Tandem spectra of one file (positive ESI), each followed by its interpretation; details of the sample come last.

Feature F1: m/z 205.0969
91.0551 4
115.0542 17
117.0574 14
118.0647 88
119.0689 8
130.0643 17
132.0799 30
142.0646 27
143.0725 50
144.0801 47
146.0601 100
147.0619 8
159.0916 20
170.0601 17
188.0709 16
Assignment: Putatively Tryptophan (C11H12N2O2, [M+H]+): NC(Cc1c[nH]c2ccccc12)C(=O)O. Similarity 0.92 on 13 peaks. Retention time: 51 s.

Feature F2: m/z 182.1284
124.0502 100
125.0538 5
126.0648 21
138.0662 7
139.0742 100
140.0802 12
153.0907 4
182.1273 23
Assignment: Likely formula C9H15N3O ([M+H]+, ion C9H16N3O+). (p = 0.98). Retention time: 195 s.

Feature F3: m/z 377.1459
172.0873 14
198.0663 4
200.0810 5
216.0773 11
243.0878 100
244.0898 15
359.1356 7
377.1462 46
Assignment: Putatively Riboflavin (C17H20N4O6, [M+H]+): Cc1cc2nc3c(=O)[nH]c(=O)nc-3n(CC(O)C(O)C(O)CO)c2cc1C. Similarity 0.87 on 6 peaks. Retention time: 195 s.

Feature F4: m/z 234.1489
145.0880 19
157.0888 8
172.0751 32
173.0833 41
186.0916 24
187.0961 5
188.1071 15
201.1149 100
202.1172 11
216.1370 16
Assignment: The ion is C14H20NO2+. (p = 1.00). Retention time: 236 s.

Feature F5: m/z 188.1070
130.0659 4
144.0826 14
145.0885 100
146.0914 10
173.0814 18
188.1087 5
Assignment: The ion is C12H14NO+. Possibly formed in the source. (p = 0.96). Retention time: 237 s.

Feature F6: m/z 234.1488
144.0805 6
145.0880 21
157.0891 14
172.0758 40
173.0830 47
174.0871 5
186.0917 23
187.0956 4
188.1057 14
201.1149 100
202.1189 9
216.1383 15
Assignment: The ion is C14H20NO2+. (p = 1.00). Retention time: 237 s.

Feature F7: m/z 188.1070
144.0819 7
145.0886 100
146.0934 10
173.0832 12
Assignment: Likely formula C12H13NO ([M+H]+, ion C12H14NO+). (p = 0.96). Retention time: 240 s.

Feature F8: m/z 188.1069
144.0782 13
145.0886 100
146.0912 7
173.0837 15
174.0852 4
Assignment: Likely formula C12H13NO ([M+H]+, ion C12H14NO+). (p = 0.96). Retention time: 241 s.

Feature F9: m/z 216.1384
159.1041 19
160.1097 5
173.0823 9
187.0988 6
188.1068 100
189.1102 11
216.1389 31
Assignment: The ion is C14H18NO+. (p = 0.99). Retention time: 242 s.

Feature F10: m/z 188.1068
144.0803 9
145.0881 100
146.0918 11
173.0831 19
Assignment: Likely formula C12H13NO ([M+H]+, ion C12H14NO+). (p = 0.96). Retention time: 249 s.

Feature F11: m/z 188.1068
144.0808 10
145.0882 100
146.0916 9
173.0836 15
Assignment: Likely formula C12H13NO ([M+H]+, ion C12H14NO+). (p = 0.96). Retention time: 261 s.

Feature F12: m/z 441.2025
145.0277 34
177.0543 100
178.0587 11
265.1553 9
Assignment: Level 2: Diferuloyl putrescine | C24H28N2O6 | [M+H]+ | COc1cc(C=CC(=O)NCCCCNC(=O)C=Cc2ccc(O)c(OC)c2)ccc1O. Retention time: 267 s.

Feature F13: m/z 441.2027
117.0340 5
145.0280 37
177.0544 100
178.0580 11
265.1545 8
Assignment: Putatively Diferuloyl putrescine (C24H28N2O6, [M+H]+): COc1cc(C=CC(=O)NCCCCNC(=O)C=Cc2ccc(O)c(OC)c2)ccc1O. Retention time: 273 s.

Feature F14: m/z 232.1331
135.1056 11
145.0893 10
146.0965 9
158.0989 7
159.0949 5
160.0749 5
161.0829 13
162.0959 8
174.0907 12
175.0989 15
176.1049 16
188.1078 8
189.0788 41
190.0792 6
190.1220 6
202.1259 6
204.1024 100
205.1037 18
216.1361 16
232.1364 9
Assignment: The ion is C14H18NO2+. (p = 0.99). Retention time: 287 s.
Chance of each structure for C14H17NO2 [M+H]+: 17% 6-ethoxy-2,2,4-trimethylquinolin-8-one, CCOC1=CC(=O)C2=NC(C)(C)C=C(C)C2=C1 | 83% not listed

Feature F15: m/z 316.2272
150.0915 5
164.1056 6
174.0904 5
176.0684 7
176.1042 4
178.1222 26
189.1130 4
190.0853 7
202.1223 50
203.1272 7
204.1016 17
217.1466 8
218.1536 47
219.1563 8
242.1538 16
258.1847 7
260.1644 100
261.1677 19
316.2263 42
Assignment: Likely formula C20H29NO2 ([M+H]+, ion C20H30NO2+). (p = 0.88). Retention time: 292 s.

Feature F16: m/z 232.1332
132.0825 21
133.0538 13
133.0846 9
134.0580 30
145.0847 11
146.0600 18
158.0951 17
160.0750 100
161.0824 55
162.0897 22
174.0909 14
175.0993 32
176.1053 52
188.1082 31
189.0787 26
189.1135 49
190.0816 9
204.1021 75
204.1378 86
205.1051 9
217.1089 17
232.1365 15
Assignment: Likely formula C14H17NO2 ([M+H]+, ion C14H18NO2+). (p = 0.91). Retention time: 295 s.

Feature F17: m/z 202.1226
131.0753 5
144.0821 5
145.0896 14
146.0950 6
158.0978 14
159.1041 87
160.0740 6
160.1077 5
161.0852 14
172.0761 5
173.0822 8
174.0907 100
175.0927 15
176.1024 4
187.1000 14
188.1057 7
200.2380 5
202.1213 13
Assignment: The ion is C13H16NO+. (p = 0.95). Retention time: 298 s.

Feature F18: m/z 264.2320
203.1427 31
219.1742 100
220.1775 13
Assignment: The ion is C17H30NO+. (p = 1.00). Retention time: 306 s.

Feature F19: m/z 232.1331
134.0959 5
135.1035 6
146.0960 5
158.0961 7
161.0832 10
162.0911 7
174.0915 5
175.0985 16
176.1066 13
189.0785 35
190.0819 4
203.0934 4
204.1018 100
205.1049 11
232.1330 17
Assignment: Likely formula C14H17NO2 ([M+H]+, ion C14H18NO2+). (p = 0.71). Retention time: 314 s.
Chance of each structure for C14H17NO2 [M+H]+: 17% 6-ethoxy-2,2,4-trimethylquinolin-8-one, CCOC1=CC(=O)C2=NC(C)(C)C=C(C)C2=C1 | 83% not listed

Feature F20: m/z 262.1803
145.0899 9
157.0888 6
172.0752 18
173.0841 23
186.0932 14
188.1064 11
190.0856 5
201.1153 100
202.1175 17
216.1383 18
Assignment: Likely formula C16H23NO2 ([M+H]+, ion C16H24NO2+). (p = 0.92). Retention time: 334 s.

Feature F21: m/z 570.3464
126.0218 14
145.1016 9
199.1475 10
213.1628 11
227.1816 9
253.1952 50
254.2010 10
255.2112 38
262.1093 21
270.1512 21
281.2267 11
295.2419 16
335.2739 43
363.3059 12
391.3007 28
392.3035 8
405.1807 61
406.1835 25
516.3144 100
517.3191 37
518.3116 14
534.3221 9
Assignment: Likely formula C30H51NO7S ([M+H]+, ion C30H52NO7S+). Class: Steroids and steroid derivatives. (p = 0.78). Retention time: 335 s.
Chance of each structure: 10% CC(C=CC(C)C1CCC2C3C(O)CC4CC(O)CCC4(C)C3CC(O)C12C)C(C)C(=O)NCCS(=O)(=O)O as [M+H]+ (in silico) | 4% CC(CCC(C)(O)C(C)C(=O)NCCS(=O)(=O)O)C1CCC2C3C(O)CC4CC(O)CCC4(C)C3CC(O)C12C as [M+H-H2O]+ (in silico) | 86% not listed

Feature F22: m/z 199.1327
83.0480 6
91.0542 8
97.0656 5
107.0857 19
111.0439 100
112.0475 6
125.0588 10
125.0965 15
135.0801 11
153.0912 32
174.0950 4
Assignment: Likely formula C11H18O3 ([M+H]+, ion C11H19O3+). (p = 0.97). Retention time: 349 s.

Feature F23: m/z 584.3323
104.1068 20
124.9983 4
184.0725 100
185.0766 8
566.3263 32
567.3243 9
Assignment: Likely formula C30H50NO8P ([M+H]+, ion C30H51NO8P+). (p = 0.95). Retention time: 363 s.

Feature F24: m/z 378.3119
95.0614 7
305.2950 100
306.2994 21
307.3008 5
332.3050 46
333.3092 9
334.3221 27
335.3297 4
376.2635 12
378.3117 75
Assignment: Likely formula C22H39N3O2 ([M+H]+, ion C22H40N3O2+). (p = 0.97). Retention time: 367 s.
Chance of each structure for C22H39N3O2 [M+H]+: 19% CCCCCCCCCCCCCCCC1NC(C(=O)O)Cc2[nH]cnc21 (in silico) | 81% not listed

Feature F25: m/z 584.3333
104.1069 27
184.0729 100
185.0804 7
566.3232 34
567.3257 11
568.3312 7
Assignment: Likely formula C30H50NO8P ([M+H]+, ion C30H51NO8P+). (p = 0.95). Retention time: 369 s.

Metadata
Source given for the study: food metagenome
Instrument: maXis
Study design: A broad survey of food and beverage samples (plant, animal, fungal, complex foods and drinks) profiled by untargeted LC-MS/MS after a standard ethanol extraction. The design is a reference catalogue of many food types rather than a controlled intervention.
Setting: solid material, frozen
Extract: ethanol-water (19:1)
Material: Fish_based_zoo
Food category: food_source_complex
Method: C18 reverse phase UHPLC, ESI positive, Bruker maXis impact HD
Project: GFOP - Food - Beverage - Data set 1
Repository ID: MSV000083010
